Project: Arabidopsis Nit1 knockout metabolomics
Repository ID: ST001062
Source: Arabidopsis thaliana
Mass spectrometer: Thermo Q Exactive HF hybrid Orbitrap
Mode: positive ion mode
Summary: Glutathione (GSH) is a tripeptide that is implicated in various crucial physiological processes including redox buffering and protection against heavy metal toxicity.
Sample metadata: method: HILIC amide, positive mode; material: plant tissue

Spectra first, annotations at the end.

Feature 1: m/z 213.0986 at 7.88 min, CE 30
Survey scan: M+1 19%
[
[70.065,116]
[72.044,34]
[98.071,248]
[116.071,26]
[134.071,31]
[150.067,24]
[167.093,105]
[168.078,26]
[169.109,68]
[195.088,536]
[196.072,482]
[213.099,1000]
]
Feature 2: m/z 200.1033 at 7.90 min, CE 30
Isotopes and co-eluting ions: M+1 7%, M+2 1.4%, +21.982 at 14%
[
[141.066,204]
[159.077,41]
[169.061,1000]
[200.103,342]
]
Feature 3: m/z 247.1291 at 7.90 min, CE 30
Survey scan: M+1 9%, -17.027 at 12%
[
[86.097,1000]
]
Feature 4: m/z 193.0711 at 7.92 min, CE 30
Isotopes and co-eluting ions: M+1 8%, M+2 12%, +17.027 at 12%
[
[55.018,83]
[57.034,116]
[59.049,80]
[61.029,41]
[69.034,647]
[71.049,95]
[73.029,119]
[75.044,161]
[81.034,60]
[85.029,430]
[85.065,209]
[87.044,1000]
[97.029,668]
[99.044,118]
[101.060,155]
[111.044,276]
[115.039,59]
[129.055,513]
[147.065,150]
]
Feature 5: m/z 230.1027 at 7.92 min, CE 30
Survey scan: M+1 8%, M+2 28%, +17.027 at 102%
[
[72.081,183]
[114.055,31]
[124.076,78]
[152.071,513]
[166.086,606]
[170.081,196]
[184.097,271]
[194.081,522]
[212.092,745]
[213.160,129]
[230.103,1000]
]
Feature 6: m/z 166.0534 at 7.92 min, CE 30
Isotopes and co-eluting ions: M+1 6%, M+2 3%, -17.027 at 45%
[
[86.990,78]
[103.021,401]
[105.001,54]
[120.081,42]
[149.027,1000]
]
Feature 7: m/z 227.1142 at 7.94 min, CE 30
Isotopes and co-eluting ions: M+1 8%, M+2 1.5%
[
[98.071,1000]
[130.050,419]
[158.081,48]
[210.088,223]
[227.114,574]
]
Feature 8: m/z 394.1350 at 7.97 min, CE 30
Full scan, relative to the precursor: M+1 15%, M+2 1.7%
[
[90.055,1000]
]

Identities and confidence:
1 (213.0986): Ion formula C8H13N4O3+; adduct and structure open. Likely class: Carboxylic acids and derivatives.
Peak formulas, by exact mass: 213.099 C8H13N4O3+ (precursor); 196.072 C8H10N3O3+ loss of NH3; 195.088 C8H11N4O2+ loss of H2O; 169.109 C7H13N4O+ loss of CO2; 168.078 C7H10N3O2+ loss of CH3NO; 167.093 C7H11N4O+ loss of CH2O2; 150.067 C7H8N3O+ loss of CH5NO2; 134.071 C7H8N3+ loss of CH5NO3; 116.071 C5H10NO2+ loss of C3H3N3O; 98.071 C4H8N3+; 72.044 C3H6NO+; 70.065 C4H8N+
2 (200.1033): Ion formula C8H14N3O3+; adduct and structure open.
Peak formulas, by exact mass: 200.103 C8H14N3O3+ (precursor); 169.061 C7H9N2O3+ loss of CH5N; 159.077 C6H11N2O3+ loss of C2H3N; 141.066 C6H9N2O2+ loss of C2H5NO
3 (247.1291): Ion C10H19N2O5+, likely [M+H]+ of C10H18N2O5; structure open. Likely class: Carboxylic acids and derivatives.
Ranked candidates for C10H18N2O5 [M+H]+: Ile-Asp, CCC(C)C(N)C(=O)NC(CC(=O)O)C(=O)O (0.46); Leu-Asp, CC(C)CC(N)C(=O)NC(CC(=O)O)C(=O)O (0.06); none of these (0.48)
Peak formulas, by exact mass: 86.097 C5H12N+
4 (193.0711): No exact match. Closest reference: Glucono-1,5-lactone, O=C1OC(CO)C(O)C(O)C1O ([M+H]+ 179.0550), shifted by +14.0157 (+CH2). Formula C7H12O6, [M+H]+. Treat the relationship as a lead only.
Peak formulas, by exact mass: 147.065 C6H11O4+ loss of CH2O2; 129.055 C6H9O3+ loss of CH2O2 + H2O; 115.039 C5H7O3+ loss of C2H6O3; 111.044 C6H7O2+ loss of CH6O4; 101.060 C5H9O2+ loss of C2H4O4; 99.044 C5H7O2+ loss of C2H6O4; 97.029 C5H5O2+ loss of C2H8O4; 87.044 C4H7O2+; 85.065 C5H9O+; 85.029 C4H5O2+; 81.034 C5H5O+; 75.044 C3H7O2+; 73.029 C3H5O2+; 71.049 C4H7O+; 69.034 C4H5O+; 61.029 C2H5O2+; 59.049 C3H7O+; 57.034 C3H5O+; 55.018 C3H3O+
5 (230.1027): Ion formula C10H16NO5+; adduct and structure open.
Peak formulas, by exact mass: 230.103 C10H16NO5+ (precursor); 212.092 C10H14NO4+ loss of H2O; 194.081 C10H12NO3+ loss of 2 H2O; 184.097 C9H14NO3+ loss of CH2O2; 170.081 C8H12NO3+ loss of C2H4O2; 166.086 C9H12NO2+ loss of CH2O2 + H2O; 152.071 C8H10NO2+ loss of C2H6O3; 124.076 C7H10NO+; 114.055 C5H8NO2+; 72.081 C4H10N+
6 (166.0534): Ion formula C5H12NO3S+; adduct and structure open. Likely class: Carboxylic acids and derivatives.
Peak formulas, by exact mass: 149.027 C5H9O3S+ loss of NH3; 105.001 C3H5O2S+ loss of C2H7NO; 103.021 C4H7OS+ loss of CH5NO2; 86.990 C3H3OS+ loss of C2H9NO2
7 (227.1142): Ion C9H15N4O3+, likely [M+H]+ of C9H14N4O3; structure open. Likely class: Carboxylic acids and derivatives.
Ranked candidates for C9H14N4O3 [M+H]+: Cn1nccc1NC(=O)CCC(N)C(=O)O (in silico) (0.17); none of these (0.83)
Peak formulas, by exact mass: 227.114 C9H15N4O3+ (precursor); 210.088 C9H12N3O3+ loss of NH3; 158.081 C7H12NO3+ loss of C2H3N3; 130.050 C5H8NO3+ loss of C4H7N3; 98.071 C4H8N3+
8 (394.1350): Ion formula C15H24NO11+; adduct and structure open.
Peak formulas, by exact mass: 90.055 C3H8NO2+
